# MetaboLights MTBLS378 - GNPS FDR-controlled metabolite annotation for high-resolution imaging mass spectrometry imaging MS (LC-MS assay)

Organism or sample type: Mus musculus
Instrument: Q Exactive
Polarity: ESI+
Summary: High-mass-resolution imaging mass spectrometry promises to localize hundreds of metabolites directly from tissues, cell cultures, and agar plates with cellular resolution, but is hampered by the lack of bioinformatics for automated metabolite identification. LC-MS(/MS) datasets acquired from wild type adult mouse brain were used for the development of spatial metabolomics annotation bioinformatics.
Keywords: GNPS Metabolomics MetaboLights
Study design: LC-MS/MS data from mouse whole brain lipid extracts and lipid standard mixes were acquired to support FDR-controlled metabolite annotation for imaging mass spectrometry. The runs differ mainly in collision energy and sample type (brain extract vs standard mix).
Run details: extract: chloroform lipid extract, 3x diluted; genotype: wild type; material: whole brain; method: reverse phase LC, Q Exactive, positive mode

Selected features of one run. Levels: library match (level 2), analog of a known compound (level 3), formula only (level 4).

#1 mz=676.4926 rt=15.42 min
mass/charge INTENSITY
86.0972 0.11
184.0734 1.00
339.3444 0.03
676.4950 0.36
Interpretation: Fragments are those of a phosphatidylcholine. Mass fits PC 28:1, C36H70NO8P, as [M+H]+.
Assigned peaks: 676.4950 = C36H71NO8P+ (precursor) | 86.0972 = C5H12N+

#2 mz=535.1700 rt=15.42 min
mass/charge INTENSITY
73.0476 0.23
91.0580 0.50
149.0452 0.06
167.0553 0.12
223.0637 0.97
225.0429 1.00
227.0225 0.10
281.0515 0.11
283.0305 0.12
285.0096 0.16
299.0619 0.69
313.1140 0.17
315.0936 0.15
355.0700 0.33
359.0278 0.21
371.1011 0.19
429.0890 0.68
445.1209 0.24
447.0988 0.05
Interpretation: Level 3: related to the [M+H-H2O]+ ion of Tasquinimod, COc1cccc2c1c(=O)c(C(=O)N(C)c1ccc(C(F)(F)F)cc1)c(O)n2C, with +C6H10O4 (+146.0579 Da). 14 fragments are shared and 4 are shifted. That gives C26H26F3N2O7+. Suggests a deoxyhexose added (such as rhamnose). The link is tentative.
Assigned peaks: 445.1209 = C22H19F2N2O6+ | 355.0700 = C19H10F3N2O2+ | 225.0429 = C13H7NO3+• | 223.0637 = C14H9NO2+• | 167.0553 = C5H11O6+ | 149.0452 = C5H9O5+

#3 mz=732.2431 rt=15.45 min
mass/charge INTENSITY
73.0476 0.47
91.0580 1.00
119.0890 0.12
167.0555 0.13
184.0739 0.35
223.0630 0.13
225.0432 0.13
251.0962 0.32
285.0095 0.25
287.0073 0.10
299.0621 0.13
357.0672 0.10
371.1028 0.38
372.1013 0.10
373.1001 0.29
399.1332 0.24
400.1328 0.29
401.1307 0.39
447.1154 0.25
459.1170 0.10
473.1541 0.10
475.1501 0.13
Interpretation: No annotation.

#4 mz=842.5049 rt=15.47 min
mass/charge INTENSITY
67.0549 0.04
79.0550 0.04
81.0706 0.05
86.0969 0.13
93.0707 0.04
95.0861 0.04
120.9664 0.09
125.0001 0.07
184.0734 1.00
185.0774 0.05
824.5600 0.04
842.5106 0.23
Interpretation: Not annotated.

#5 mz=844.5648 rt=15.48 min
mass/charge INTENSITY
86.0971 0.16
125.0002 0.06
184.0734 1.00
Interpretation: No annotation.

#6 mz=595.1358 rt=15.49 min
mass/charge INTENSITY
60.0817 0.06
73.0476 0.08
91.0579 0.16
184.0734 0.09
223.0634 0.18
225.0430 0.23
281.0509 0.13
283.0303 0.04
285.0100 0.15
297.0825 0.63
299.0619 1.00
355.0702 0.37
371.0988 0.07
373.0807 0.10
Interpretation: No annotation.

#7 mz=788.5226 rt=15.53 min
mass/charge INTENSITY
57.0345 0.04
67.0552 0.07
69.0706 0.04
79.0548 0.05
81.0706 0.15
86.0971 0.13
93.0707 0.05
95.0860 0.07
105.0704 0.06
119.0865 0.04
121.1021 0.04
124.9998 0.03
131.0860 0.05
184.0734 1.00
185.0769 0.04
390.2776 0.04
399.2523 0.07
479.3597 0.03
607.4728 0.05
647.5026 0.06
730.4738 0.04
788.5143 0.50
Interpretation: Tentative composition C45H75NO8P+. This ion alone may not settle the call.
Assigned peaks: 399.2523 = C18H40O7P+ | 131.0860 = C10H11+ | 119.0865 = C9H11+ | 105.0704 = C8H9+ | 95.0860 = C7H11+ | 93.0707 = C7H9+ | 86.0971 = C5H12N+ | 81.0706 = C6H9+ | 79.0548 = C6H7+ | 69.0706 = C5H9+ | 67.0552 = C5H7+

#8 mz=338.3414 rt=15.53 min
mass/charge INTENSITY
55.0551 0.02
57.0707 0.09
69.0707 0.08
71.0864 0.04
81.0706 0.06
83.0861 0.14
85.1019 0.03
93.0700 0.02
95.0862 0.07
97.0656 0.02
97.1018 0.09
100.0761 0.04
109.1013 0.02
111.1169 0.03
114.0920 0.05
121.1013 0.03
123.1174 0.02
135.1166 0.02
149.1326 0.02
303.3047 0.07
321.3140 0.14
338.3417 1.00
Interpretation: C22H43NO, seen as [M+H]+: FA 22:1 amide. The chain is known only by its carbons and double bonds.
Assigned peaks: 338.3417 = C22H44NO+ (precursor) | 303.3047 = C22H39+ | 149.1326 = C11H17+ | 135.1166 = C10H15+ | 121.1013 = C9H13+ | 114.0920 = C6H12NO+ | 111.1169 = C8H15+ | 109.1013 = C8H13+ | 100.0761 = C5H10NO+ | 97.1018 = C7H13+ | 95.0862 = C7H11+ | 93.0700 = C7H9+ | 83.0861 = C6H11+ | 81.0706 = C6H9+ | 71.0864 = C5H11+ | 69.0707 = C5H9+ | 57.0707 = C4H9+ | 55.0551 = C4H7+

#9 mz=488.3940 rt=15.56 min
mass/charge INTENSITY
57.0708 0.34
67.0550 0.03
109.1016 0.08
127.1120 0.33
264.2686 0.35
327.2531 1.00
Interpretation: Composition C27H54NO6+; not identified further. Likely class: Glycerolipids.
Assigned peaks: 327.2531 = C19H35O4+ | 264.2686 = C18H34N+ | 127.1120 = C8H15O+ | 109.1016 = C8H13+ | 57.0708 = C4H9+

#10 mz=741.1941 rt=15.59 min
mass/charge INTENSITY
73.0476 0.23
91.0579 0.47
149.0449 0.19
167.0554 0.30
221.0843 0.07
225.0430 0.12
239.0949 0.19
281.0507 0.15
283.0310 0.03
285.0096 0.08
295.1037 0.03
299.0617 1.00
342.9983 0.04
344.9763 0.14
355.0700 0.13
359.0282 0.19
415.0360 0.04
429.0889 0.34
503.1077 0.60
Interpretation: Not annotated.

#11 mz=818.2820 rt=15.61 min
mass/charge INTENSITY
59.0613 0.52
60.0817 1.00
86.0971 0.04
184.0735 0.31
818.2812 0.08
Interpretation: Unassigned.

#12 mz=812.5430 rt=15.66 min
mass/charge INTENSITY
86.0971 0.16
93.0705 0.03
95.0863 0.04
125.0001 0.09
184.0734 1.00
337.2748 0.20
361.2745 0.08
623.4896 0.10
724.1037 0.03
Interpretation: Composition C44H79NO10P+; not identified further. Likely class: Glycerophospholipids.
Assigned peaks: 623.4896 = C37H67O7+ | 361.2745 = C23H37O3+ | 337.2748 = C21H37O3+ | 125.0001 = C2H6O4P+ | 86.0971 = C5H12N+

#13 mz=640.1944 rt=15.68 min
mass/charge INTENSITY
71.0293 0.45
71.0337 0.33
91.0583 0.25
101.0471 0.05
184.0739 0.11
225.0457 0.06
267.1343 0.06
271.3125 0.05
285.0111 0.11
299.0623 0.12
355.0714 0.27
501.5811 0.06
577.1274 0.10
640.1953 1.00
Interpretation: Unassigned.

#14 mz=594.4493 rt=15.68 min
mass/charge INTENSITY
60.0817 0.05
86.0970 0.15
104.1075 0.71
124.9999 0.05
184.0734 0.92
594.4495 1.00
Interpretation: Fragments are those of a lysophosphatidylcholine. Mass fits LPC 23:0, C31H64NO7P, as [M+H]+. Branching and the place of the chain on the backbone are not determined.
Assigned peaks: 594.4495 = C31H65NO7P+ (precursor) | 124.9999 = C2H6O4P+ | 104.1075 = C5H14NO+ | 86.0970 = C5H12N+ | 60.0817 = C3H10N+

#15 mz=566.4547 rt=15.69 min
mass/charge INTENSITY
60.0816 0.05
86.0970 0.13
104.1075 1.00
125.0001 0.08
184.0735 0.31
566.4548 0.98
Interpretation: Composition C30H65NO6P+; not identified further. Likely class: Glycerophospholipids.
Assigned peaks: 566.4548 = C30H65NO6P+ (precursor) | 125.0001 = C2H6O4P+ | 104.1075 = C5H14NO+ | 86.0970 = C5H12N+ | 60.0816 = C3H10N+

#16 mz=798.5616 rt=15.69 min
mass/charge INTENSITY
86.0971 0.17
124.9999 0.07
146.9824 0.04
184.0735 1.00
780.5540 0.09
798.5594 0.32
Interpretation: [M+H]+ of PC 36:4;O, C44H80NO9P.
Assigned peaks: 798.5594 = C44H81NO9P+ (precursor) | 780.5540 = C44H79NO8P+ | 124.9999 = C2H6O4P+ | 86.0971 = C5H12N+

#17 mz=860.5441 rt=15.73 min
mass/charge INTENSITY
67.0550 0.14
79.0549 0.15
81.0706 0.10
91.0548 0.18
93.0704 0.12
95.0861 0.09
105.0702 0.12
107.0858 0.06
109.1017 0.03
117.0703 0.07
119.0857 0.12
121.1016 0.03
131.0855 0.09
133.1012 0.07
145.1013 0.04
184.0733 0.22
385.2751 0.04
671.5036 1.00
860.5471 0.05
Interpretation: phosphatidylglycerol (or its isomer BMP); PG 42:10; C48H75O10P; [M+NH4]+.
Assigned peaks: 860.5471 = C48H79NO10P+ (precursor) | 385.2751 = C25H37O3+ | 145.1013 = C11H13+ | 133.1012 = C10H13+ | 131.0855 = C10H11+ | 119.0857 = C9H11+ | 117.0703 = C9H9+ | 107.0858 = C8H11+ | 105.0702 = C8H9+ | 95.0861 = C7H11+ | 93.0704 = C7H9+ | 91.0548 = C7H7+ | 81.0706 = C6H9+ | 79.0549 = C6H7+ | 67.0550 = C5H7+

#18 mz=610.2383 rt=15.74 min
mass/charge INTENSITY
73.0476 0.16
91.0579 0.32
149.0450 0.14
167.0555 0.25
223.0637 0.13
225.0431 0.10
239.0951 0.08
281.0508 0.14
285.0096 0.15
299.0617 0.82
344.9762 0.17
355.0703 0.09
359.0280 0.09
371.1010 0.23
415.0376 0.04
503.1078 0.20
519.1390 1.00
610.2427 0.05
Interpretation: No annotation.

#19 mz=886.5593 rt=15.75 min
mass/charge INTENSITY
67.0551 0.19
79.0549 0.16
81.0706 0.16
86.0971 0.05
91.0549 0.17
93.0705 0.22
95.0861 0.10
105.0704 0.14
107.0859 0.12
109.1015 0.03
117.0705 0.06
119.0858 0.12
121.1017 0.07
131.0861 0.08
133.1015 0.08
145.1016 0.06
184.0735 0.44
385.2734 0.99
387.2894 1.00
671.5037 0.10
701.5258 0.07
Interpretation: Likely formula C50H80NO10P ([M+H]+, ion C50H81NO10P+). Likely class: Glycerophospholipids.
Assigned peaks: 387.2894 = C25H39O3+ | 385.2734 = C18H42O6P+ | 145.1016 = C11H13+ | 133.1015 = C10H13+ | 131.0861 = C10H11+ | 121.1017 = C9H13+ | 119.0858 = C9H11+ | 117.0705 = C9H9+ | 107.0859 = C8H11+ | 105.0704 = C8H9+ | 95.0861 = C7H11+ | 93.0705 = C7H9+ | 91.0549 = C7H7+ | 86.0971 = C5H12N+ | 81.0706 = C6H9+ | 79.0549 = C6H7+ | 67.0551 = C5H7+

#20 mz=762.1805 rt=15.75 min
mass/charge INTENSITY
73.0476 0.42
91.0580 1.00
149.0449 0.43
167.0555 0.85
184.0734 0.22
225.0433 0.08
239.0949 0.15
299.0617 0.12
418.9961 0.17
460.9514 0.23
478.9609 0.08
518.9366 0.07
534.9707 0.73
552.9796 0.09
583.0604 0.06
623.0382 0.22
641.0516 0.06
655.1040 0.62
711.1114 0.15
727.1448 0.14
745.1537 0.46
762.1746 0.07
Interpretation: Unknown.
